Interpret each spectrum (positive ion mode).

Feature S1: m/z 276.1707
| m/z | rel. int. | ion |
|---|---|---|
| 259.1442 | 100 | C15H19N2O2+ (loss of NH3) |
| 276.1707 | 62 | C15H22N3O2+ precursor |
| 231.1493 | 10 | C14H19N2O+ (loss of CH3NO) |
| 260.1477 | 10 |  |
| 129.1022 | 7 | C6H13N2O+ |
| 175.0866 | 5 | C10H11N2O+ |
| 235.1078 | 5 |  |
| 203.0815 | 5 | C11H11N2O2+ (loss of C4H11N) |
| 120.0808 | 4 |  |
| 136.0757 | 3 |  |
Ion formula C15H22N3O2+; adduct and structure open. Observed at 0.6 min.

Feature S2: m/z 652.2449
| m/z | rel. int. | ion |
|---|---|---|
| 166.0865 | 100 | C9H12NO2+ |
| 310.1288 | 83 | C15H20NO6+ |
| 292.1181 | 61 | C15H18NO5+ |
| 208.0970 | 58 | C11H14NO3+ |
| 120.0809 | 46 |  |
| 162.0914 | 20 | C10H12NO+ |
| 244.0973 | 16 | C14H14NO3+ |
| 264.1231 | 15 | C14H18NO4+ |
| 145.0497 | 15 | C6H9O4+ |
| 328.1389 | 14 | C15H22NO7+ |
C27H42NO17+; most likely C27H41NO17 as [M+H]+. No structure assigned. Observed at 0.9 min.

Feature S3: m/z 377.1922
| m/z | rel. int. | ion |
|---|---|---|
| 257.1498 | 100 | C12H21N2O4+ |
| 341.1711 | 53 | C16H25N2O6+ (loss of 2 H2O) |
| 112.0758 | 44 | C6H10NO+ |
| 215.1394 | 26 | C10H19N2O3+ |
| 217.0823 | 12 | C8H13N2O5+ |
| 258.1537 | 8 |  |
| 132.1021 | 6 | C6H14NO2+ |
| 342.1746 | 6 |  |
| 102.0551 | 5 | C4H8NO2+ |
| 245.0771 | 5 | C9H13N2O6+ |
C16H29N2O8+; most likely C16H28N2O8 as [M+H]+. No structure assigned. Observed at 1.1 min.

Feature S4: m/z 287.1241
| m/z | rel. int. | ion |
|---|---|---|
| 128.0706 | 100 | C6H10NO2+ |
| 243.1341 | 89 | C11H19N2O4+ (loss of CO2) |
| 130.0863 | 73 | C6H12NO2+ |
| 180.1020 | 37 | C10H14NO2+ |
| 225.1236 | 18 | C11H17N2O3+ (loss of CH2O3) |
| 287.1240 | 17 | C12H19N2O6+ precursor |
| 224.0919 | 17 | C11H14NO4+ (loss of CH5NO2) |
| 179.1180 | 16 | C10H15N2O+ |
| 197.1286 | 14 | C10H17N2O2+ (loss of C2H2O4) |
| 116.0707 | 12 | C5H10NO2+ |
Ion formula C12H19N2O6+; adduct and structure open. Observed at 0.7 min.

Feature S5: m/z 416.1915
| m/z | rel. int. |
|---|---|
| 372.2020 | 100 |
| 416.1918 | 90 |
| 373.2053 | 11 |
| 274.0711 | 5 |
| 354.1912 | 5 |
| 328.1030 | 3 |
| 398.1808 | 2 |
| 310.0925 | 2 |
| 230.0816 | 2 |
Unassigned. Observed at 0.9 min.

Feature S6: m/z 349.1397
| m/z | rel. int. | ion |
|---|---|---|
| 230.0791 | 100 | C10H14O6+• |
| 143.0316 | 26 |  |
| 285.0759 | 17 | C16H13O5+ (loss of CH8N2O) |
| 332.1128 | 15 | C17H18NO6+ (loss of NH3) |
| 173.1286 | 15 |  |
| 229.0976 | 13 | C13H13N2O2+ |
| 144.1020 | 13 | C7H14NO2+ |
| 349.1403 | 12 | C17H21N2O6+ precursor |
| 188.0706 | 11 | C11H10NO2+ |
| 201.1234 | 9 | C9H17N2O3+ |
Ion formula C17H21N2O6+; adduct and structure open. Observed at 0.9 min.

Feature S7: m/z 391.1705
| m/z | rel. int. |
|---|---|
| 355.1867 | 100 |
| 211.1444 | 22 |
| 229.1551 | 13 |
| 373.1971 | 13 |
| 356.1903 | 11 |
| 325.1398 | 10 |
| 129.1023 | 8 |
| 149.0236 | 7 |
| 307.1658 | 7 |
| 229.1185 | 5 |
Unknown. Observed at 0.7 min.

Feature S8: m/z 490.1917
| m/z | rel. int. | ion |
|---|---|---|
| 166.0864 | 100 | C9H12NO2+ |
| 310.1288 | 58 | C15H20NO6+ |
| 292.1181 | 57 | C15H18NO5+ |
| 120.0809 | 53 |  |
| 208.0970 | 51 | C11H14NO3+ |
| 162.0915 | 22 | C10H12NO+ |
| 244.0971 | 17 | C14H14NO3+ |
| 264.1232 | 17 | C14H18NO4+ |
| 261.1447 | 14 |  |
| 127.0391 | 9 | C6H7O3+ |
C21H32NO12+; most likely C21H31NO12 as [M+H]+. No structure assigned. Class: Carboxylic acids and derivatives. Observed at 1.0 min.
Chance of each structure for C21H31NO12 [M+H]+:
  O=C(O)C(Cc1ccccc1)NCC1(O)OCC(O)C(OC2OC(CO)C(O)C(O)C2O)C1O 0.09
  O=C(O)C(Cc1ccccc1)NC1OC(CO)C(OC2OC(CO)C(O)C(O)C2O)C(O)C1O 0.03
  something else 0.88

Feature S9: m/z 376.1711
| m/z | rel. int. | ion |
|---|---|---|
| 217.0821 | 100 | C8H13N2O5+ |
| 245.0770 | 58 | C9H13N2O6+ |
| 182.0449 | 24 | C8H8NO4+ |
| 199.0714 | 17 | C8H11N2O4+ |
| 132.1020 | 16 | C6H14NO2+ |
| 102.0550 | 16 | C4H8NO2+ |
| 130.0499 | 15 | C5H8NO3+ |
| 228.0504 | 11 | C9H10NO6+ |
| 243.1339 | 11 | C11H19N2O4+ |
| 307.0376 | 11 |  |
C15H26N3O8+; most likely C15H25N3O8 as [M+H]+. No structure assigned. Observed at 1.2 min.

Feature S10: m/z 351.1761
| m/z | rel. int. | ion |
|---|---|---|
| 231.1340 | 100 | C10H19N2O4+ |
| 128.1070 | 97 | C7H14NO+ |
| 189.1233 | 37 | C8H17N2O3+ |
| 267.1340 | 28 | C13H19N2O4+ (loss of CH8O4) |
| 185.1285 | 18 | C9H17N2O2+ |
| 213.1234 | 6 | C10H17N2O3+ |
| 232.1376 | 6 |  |
| 315.1551 | 5 | C14H23N2O6+ (loss of 2 H2O) |
| 297.1445 | 5 | C14H21N2O5+ (loss of 3 H2O) |
| 154.0499 | 4 | C7H8NO3+ |
C14H27N2O8+; most likely C14H26N2O8 as [M+H]+. No structure assigned. Observed at 0.7 min.

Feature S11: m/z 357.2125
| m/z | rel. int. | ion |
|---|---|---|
| 129.1023 | 100 | C6H13N2O+ |
| 357.2129 | 91 | C16H29N4O5+ precursor |
| 183.1493 | 70 | C10H19N2O+ |
| 240.1344 | 65 | C11H18N3O3+ |
| 211.1442 | 37 | C11H19N2O2+ |
| 147.1129 | 23 | C6H15N2O2+ |
| 130.0863 | 22 | C6H12NO2+ |
| 245.1134 | 22 | C10H17N2O5+ |
| 209.1285 | 22 | C11H17N2O2+ |
| 153.1387 | 20 | C9H17N2+ |
C16H29N4O5+; most likely C16H28N4O5 as [M+H]+. No structure assigned. Observed at 0.7 min.

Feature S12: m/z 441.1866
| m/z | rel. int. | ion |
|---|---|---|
| 162.0915 | 100 | C10H12NO+ |
| 321.1448 | 97 | C16H21N2O5+ |
| 132.0656 | 64 | C5H10NO3+ |
| 279.1342 | 31 | C14H19N2O4+ |
| 357.1447 | 21 | C19H21N2O5+ (loss of CH8O4) |
| 213.1236 | 12 | C10H17N2O3+ |
| 322.1483 | 12 |  |
| 405.1661 | 10 | C20H25N2O7+ (loss of 2 H2O) |
| 120.0809 | 10 |  |
| 264.1233 | 8 | C14H18NO4+ |
C20H29N2O9+; most likely C20H28N2O9 as [M+H]+. No structure assigned. Observed at 1.0 min.

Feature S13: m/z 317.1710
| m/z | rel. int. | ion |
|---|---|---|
| 158.1178 | 100 | C8H16NO2+ |
| 154.0864 | 75 | C8H12NO2+ |
| 253.1550 | 40 | C13H21N2O3+ (loss of CH2O2 + H2O) |
| 158.0814 | 29 | C7H12NO3+ |
| 172.0970 | 28 | C8H14NO3+ |
| 299.1598 | 20 | C14H23N2O5+ (loss of H2O) |
| 317.1711 | 20 | C14H25N2O6+ precursor |
| 201.1235 | 14 | C9H17N2O3+ |
| 205.0822 | 12 | C7H13N2O5+ |
| 102.0551 | 12 | C4H8NO2+ |
C14H25N2O6+; most likely C14H24N2O6 as [M+H]+. No structure assigned. Observed at 0.8 min.

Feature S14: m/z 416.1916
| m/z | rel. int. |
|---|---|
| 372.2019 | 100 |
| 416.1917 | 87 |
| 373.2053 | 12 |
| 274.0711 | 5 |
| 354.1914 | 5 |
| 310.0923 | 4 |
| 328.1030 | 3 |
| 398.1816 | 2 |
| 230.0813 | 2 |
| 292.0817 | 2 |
Unknown. Observed at 0.8 min.

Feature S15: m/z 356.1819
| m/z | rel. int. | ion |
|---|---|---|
| 239.1028 | 100 | C11H15N2O4+ |
| 183.1130 | 86 | C9H15N2O2+ |
| 259.1291 | 71 | C11H19N2O5+ (loss of C5H7NO) |
| 356.1826 | 70 | C16H26N3O6+ precursor |
| 224.0781 | 60 |  |
| 211.1078 | 42 | C10H15N2O3+ |
| 130.0863 | 22 | C6H12NO2+ |
| 241.1185 | 18 | C11H17N2O4+ |
| 195.1131 | 18 | C10H15N2O2+ |
| 116.0707 | 15 | C5H10NO2+ |
C16H26N3O6+; most likely C16H25N3O6 as [M+H]+. No structure assigned. Observed at 0.7 min.

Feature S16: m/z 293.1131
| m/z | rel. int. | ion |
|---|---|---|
| 247.1079 | 100 | C13H15N2O3+ (loss of CH2O2) |
| 136.0758 | 42 | C8H10NO+ |
| 130.0863 | 21 | C6H12NO2+ |
| 275.1028 | 21 | C14H15N2O4+ (loss of H2O) |
| 293.1135 | 18 | C14H17N2O5+ precursor |
| 130.0652 | 16 | C9H8N+ |
| 107.0492 | 15 | C7H7O+ |
| 201.1023 | 12 | C12H13N2O+ (loss of C2H4O4) |
| 276.1444 | 10 |  |
| 248.1115 | 8 |  |
Ion formula C14H17N2O5+; adduct and structure open. Observed at 0.6 min.

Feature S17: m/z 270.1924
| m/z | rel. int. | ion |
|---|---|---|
| 270.1925 | 100 | C12H24N5O2+ precursor |
| 211.1442 | 40 | C11H19N2O2+ (loss of CH5N3) |
| 253.1660 | 15 | C12H21N4O2+ (loss of NH3) |
| 183.1492 | 3 | C10H19N2O+ (loss of C2H5N3O) |
| 212.1476 | 2 |  |
| 210.1602 | 2 | C11H20N3O+ (loss of CH4N2O) |
| 182.1653 | 1 |  |
| 228.1706 | 1 |  |
| 254.1697 | 1 |  |
| 183.0287 | 1 |  |
C12H24N5O2+; most likely C12H23N5O2 as [M+H]+. No structure assigned. Observed at 0.9 min.
Chance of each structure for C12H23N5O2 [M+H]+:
  cyclo(L-Leu-Arg), CC(C)CC1NC(=O)C(CCCNC(=N)N)NC1=O 0.43
  CCC(C)C1NC(=O)C(CCCNC(=N)N)NC1=O (in silico) 0.04
  something else 0.53

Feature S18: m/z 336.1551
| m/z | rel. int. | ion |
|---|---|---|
| 189.0871 | 100 | C7H13N2O4+ |
| 126.0914 | 61 | C7H12NO+ |
| 132.0656 | 33 | C5H10NO3+ |
| 120.0808 | 24 |  |
| 177.1024 | 16 | C10H13N2O+ |
| 233.1286 | 9 | C13H17N2O2+ |
| 127.0947 | 8 |  |
| 336.1559 | 8 | C16H22N3O5+ precursor |
| 261.1237 | 7 | C14H17N2O3+ (loss of C2H5NO2) |
| 317.1499 | 5 |  |
C16H22N3O5+; most likely C16H21N3O5 as [M+H]+. No structure assigned. Observed at 1.1 min.
Chance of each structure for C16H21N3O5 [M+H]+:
  NC(Cc1ccccc1)C(=O)NCC(=O)N1CC(O)CC1C(=O)O (in silico) 0.14
  NC(Cc1ccccc1)C(=O)N1CC(O)CC1C(=O)NCC(=O)O (in silico) 0.06
  something else 0.80

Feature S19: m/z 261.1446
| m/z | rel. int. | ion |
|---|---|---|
| 148.0605 | 100 | C5H10NO4+ |
| 197.1285 | 89 | C10H17N2O2+ (loss of CH2O2 + H2O) |
| 261.1446 | 40 | C11H21N2O5+ precursor |
| 243.1341 | 35 | C11H19N2O4+ (loss of H2O) |
| 132.1020 | 25 | C6H14NO2+ |
| 130.0499 | 12 | C5H8NO3+ |
| 129.0659 | 11 | C5H9N2O2+ |
| 102.0550 | 9 | C4H8NO2+ |
| 215.1392 | 8 | C10H19N2O3+ (loss of CH2O2) |
| 144.1020 | 7 | C7H14NO2+ |
Ion formula C11H21N2O5+; adduct and structure open. Possibly formed in the source. Observed at 0.6 min.

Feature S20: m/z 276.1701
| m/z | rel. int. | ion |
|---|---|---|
| 259.1443 | 100 | C15H19N2O2+ (loss of NH3) |
| 276.1708 | 59 | C15H22N3O2+ precursor |
| 231.1495 | 9 | C14H19N2O+ (loss of CH3NO) |
| 193.9301 | 9 |  |
| 260.1479 | 8 |  |
| 211.9409 | 7 |  |
| 129.1023 | 6 | C6H13N2O+ |
| 120.0808 | 6 |  |
| 175.0868 | 5 | C10H11N2O+ |
| 118.0863 | 4 | C5H12NO2+ |
Ion formula C15H22N3O2+; adduct and structure open. Observed at 1.0 min.
Chance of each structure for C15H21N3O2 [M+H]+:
  3-(4-aminobutyl)-6-benzylpiperazine-2,5-dione, NCCCCC1NC(=O)C(Cc2ccccc2)NC1=O 0.39
  something else 0.61

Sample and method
Source: Lysinibacillus sp. YR326
Instrument: Q Exactive
Study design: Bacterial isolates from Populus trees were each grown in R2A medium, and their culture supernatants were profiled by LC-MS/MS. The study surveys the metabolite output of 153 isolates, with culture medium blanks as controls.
Strain: Lysinibacillus sp. YR326
Medium: R2A
Method: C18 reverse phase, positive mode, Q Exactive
Extract: methanol-water (1:1)
Material: culture supernatant
Title: Populus trees 153 microbial isolates
